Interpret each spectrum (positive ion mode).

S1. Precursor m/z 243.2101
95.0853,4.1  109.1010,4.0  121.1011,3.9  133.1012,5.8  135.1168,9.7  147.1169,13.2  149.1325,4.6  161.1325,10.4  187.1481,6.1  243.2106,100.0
Composition C18H27+; not identified further. Confidence 1.00. Elutes at 28.6 min.

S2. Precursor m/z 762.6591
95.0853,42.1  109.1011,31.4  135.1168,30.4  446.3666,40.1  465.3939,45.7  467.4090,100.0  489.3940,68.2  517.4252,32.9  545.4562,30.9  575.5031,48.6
triacylglycerol; TG 44:3; C47H84O6; [M+NH4]+. Elutes at 25.7 min.

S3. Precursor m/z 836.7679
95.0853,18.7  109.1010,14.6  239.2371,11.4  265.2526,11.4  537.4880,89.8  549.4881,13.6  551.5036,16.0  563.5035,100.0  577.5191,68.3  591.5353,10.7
triacylglycerol; TG 49:1; C52H98O6; [M+NH4]+. Elutes at 28.0 min.

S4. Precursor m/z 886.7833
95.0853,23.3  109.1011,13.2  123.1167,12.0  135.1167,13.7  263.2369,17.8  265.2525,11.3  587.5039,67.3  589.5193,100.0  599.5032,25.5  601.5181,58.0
[M+NH4]+ of TG 53:4, C56H100O6 (rule-based lipid annotation). Elutes at 27.5 min.

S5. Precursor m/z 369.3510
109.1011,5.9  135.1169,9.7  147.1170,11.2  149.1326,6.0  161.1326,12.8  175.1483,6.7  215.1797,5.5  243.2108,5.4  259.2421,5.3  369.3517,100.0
Composition C27H45+; not identified further. Class: Steroids and steroid derivatives. Confidence 1.00. Elutes at 25.4 min.

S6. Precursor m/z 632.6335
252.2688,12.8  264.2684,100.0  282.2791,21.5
Fragments are those of a ceramide. Mass fits Cer 18:1;O2/24:0, C42H83NO3, as [M+H-H2O]+. Elutes at 25.4 min.

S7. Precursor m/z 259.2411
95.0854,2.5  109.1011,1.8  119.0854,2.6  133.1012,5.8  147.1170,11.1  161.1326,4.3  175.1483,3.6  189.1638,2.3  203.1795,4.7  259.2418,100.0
Composition C19H31+; not identified further. Confidence 0.95. Elutes at 28.7 min.

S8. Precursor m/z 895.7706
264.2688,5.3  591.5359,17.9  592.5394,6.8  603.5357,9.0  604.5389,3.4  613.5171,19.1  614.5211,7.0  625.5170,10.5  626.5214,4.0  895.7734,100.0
C56H104NaO6+; most likely C56H104O6 as [M+Na]+. No structure assigned. Confidence 0.99. Elutes at 28.5 min.

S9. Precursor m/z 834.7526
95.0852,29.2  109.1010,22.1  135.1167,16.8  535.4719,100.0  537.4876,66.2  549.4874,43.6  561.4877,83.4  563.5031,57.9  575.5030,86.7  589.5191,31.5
[M+NH4]+ of TG 49:2, C52H96O6 (rule-based lipid annotation). Elutes at 27.5 min.

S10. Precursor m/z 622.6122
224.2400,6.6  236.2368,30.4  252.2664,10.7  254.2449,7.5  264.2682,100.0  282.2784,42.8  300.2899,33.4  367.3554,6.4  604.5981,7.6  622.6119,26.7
[M+H]+ of Cer 40:1;O2, C40H79NO3 (rule-based lipid annotation). Elutes at 24.6 min.

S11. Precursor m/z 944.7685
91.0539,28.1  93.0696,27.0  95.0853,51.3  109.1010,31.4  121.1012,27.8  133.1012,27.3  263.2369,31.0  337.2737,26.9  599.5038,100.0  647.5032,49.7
Level 3: TG 58:10 | C61H98O6 | [M+NH4]+. Elutes at 26.5 min.

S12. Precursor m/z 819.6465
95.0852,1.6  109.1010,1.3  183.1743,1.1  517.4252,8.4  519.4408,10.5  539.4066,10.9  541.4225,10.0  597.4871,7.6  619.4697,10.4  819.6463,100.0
C51H88NaO6+; most likely C51H88O6 as [M+Na]+. No structure assigned. Class: Glycerolipids. Confidence 0.93. Elutes at 25.8 min.

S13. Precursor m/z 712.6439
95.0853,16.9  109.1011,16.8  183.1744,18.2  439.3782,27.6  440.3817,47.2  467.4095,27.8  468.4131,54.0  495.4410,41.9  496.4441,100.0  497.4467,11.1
Level 3: TG 40:0 | C43H82O6 | [M+NH4]+. Elutes at 26.0 min.

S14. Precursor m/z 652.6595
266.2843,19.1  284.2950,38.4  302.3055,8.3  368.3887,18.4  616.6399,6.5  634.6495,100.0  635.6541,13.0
[M+H]+ of Cer 42:0;O2, C42H85NO3; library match, given at the level the spectrum supports. Elutes at 25.6 min.

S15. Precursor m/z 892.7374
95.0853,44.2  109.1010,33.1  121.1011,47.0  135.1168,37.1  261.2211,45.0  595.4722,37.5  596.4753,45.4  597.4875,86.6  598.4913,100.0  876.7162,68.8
Level 3: TG 54:8 | C57H94O6 | [M+NH4]+. Elutes at 26.0 min.

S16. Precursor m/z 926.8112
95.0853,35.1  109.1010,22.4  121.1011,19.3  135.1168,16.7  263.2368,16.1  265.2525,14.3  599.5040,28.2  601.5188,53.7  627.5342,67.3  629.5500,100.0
Level 3: TG 56:5 | C59H104O6 | [M+NH4]+. Elutes at 27.8 min.

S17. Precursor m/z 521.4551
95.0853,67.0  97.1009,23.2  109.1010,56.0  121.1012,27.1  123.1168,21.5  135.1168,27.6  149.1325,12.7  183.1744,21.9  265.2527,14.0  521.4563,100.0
Composition C33H61O4+; not identified further. Class: Glycerolipids. Confidence 1.00. Elutes at 27.2 min.

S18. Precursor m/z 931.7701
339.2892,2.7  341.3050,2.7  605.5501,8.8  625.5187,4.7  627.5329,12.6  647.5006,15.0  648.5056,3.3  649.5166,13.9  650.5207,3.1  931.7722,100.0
C59H104NaO6+; most likely C59H104O6 as [M+Na]+. No structure assigned. Class: Glycerolipids. Confidence 0.97. Elutes at 28.2 min.

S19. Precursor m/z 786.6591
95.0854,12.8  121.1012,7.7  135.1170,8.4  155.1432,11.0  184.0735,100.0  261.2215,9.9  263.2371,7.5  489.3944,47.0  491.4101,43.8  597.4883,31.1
triacylglycerol; TG 46:5; C49H84O6; [M+NH4]+. Elutes at 25.0 min.

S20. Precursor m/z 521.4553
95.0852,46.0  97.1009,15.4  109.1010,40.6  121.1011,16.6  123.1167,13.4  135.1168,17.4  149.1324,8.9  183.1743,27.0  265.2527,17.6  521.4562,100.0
Composition C33H61O4+; not identified further. Class: Glycerolipids. Confidence 1.00. Elutes at 26.0 min.

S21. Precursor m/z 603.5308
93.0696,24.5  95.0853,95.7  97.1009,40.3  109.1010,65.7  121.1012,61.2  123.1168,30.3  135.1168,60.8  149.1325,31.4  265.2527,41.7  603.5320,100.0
Composition C39H71O4+; not identified further. Confidence 1.00. Elutes at 27.8 min.

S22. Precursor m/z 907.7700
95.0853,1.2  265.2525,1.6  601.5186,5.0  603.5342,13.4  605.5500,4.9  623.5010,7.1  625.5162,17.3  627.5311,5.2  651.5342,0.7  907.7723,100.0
C57H104NaO6+; most likely C57H104O6 as [M+Na]+. No structure assigned. Confidence 0.97. Elutes at 28.3 min.

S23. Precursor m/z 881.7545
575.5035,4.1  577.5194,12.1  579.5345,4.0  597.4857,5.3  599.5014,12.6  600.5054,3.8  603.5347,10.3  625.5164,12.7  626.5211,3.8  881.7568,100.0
C55H102NaO6+; most likely C55H102O6 as [M+Na]+. No structure assigned. Class: Glycerolipids. Confidence 0.96. Elutes at 28.4 min.

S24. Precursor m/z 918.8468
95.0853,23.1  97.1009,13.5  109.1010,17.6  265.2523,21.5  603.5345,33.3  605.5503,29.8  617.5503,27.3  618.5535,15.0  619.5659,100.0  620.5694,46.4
[M+NH4]+ of TG 55:2, C58H108O6 (rule-based lipid annotation). Elutes at 29.2 min.

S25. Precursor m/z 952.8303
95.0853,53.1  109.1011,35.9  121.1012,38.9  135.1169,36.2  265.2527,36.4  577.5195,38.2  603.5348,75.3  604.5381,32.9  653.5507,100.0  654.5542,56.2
[M+NH4]+ of TG 58:6, C61H106O6 (rule-based lipid annotation). Elutes at 28.0 min.

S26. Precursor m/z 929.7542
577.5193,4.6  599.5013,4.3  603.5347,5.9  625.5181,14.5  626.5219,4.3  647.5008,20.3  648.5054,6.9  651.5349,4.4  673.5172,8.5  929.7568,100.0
C59H102NaO6+; most likely C59H102O6 as [M+Na]+. No structure assigned. Confidence 0.96. Elutes at 27.6 min.

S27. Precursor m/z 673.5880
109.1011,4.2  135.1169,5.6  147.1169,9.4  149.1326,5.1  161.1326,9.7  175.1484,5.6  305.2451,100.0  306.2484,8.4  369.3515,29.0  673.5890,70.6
C45H78NaO2+; most likely C45H78O2 as [M+Na]+. No structure assigned. Confidence 0.97. Elutes at 29.4 min.

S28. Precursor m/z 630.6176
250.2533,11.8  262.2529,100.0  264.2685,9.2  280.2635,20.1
Composition C42H80NO2+; not identified further. Confidence 1.00. Elutes at 24.7 min.

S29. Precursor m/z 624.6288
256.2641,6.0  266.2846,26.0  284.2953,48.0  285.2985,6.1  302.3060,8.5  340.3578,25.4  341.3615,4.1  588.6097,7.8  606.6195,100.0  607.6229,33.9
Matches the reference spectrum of Cer 40:0;O2: C40H81NO3, ion [M+H]+. Elutes at 24.8 min.

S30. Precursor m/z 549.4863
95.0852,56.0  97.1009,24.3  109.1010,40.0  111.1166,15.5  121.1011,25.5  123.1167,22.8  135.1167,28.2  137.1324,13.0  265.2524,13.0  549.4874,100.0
Composition C35H65O4+; not identified further. Confidence 0.99. Elutes at 27.7 min.

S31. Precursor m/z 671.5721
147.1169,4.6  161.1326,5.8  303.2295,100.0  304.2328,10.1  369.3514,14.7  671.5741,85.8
[M+Na]+ of C45H76O2. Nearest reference: CE 18:2; the fit is partial. Double-bond position and branching are not determined. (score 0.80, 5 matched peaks). Elutes at 28.7 min.

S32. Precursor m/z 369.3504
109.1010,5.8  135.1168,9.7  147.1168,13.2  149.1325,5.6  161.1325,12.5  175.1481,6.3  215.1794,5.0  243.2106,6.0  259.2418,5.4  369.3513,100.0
Composition C27H45+; not identified further. Confidence 1.00. Elutes at 27.9 min.

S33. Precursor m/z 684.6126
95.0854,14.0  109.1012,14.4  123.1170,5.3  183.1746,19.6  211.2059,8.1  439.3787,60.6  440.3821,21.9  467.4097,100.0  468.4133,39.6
triacylglycerol; TG 38:0; C41H78O6; [M+NH4]+. Only the total of carbons and double bonds is known. Elutes at 25.2 min.

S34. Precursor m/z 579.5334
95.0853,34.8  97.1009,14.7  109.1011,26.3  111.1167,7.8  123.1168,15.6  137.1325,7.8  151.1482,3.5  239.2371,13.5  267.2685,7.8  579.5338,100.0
Composition C37H71O4+; not identified further. Confidence 1.00. Elutes at 28.9 min.

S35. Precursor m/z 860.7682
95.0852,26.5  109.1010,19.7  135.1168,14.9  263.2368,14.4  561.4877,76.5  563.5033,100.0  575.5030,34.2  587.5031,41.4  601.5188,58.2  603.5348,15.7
triacylglycerol; TG 51:3; C54H98O6; [M+NH4]+. Only the total of carbons and double bonds is known. Elutes at 27.6 min.

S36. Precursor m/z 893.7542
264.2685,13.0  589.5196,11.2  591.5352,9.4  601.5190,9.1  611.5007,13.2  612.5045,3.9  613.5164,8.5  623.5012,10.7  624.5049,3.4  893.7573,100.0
C56H102NaO6+; most likely C56H102O6 as [M+Na]+. No structure assigned. Confidence 0.96. Elutes at 28.1 min.

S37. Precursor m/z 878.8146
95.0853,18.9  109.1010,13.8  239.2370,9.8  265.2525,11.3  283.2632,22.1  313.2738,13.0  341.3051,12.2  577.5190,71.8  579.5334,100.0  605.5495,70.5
triacylglycerol; TG 52:1; C55H104O6; [M+NH4]+. Elutes at 29.1 min.

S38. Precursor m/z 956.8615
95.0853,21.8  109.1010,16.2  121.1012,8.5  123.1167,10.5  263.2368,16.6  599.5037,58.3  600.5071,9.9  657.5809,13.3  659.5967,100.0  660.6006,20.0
Lipid: TG 58:4 (C61H110O6, [M+NH4]+). Elutes at 29.0 min.

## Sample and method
Mass spectrometer: LTQ Velos ETD
Method: LC-MS/MS lipidomics positive mode
Run type: pooled QC
Title: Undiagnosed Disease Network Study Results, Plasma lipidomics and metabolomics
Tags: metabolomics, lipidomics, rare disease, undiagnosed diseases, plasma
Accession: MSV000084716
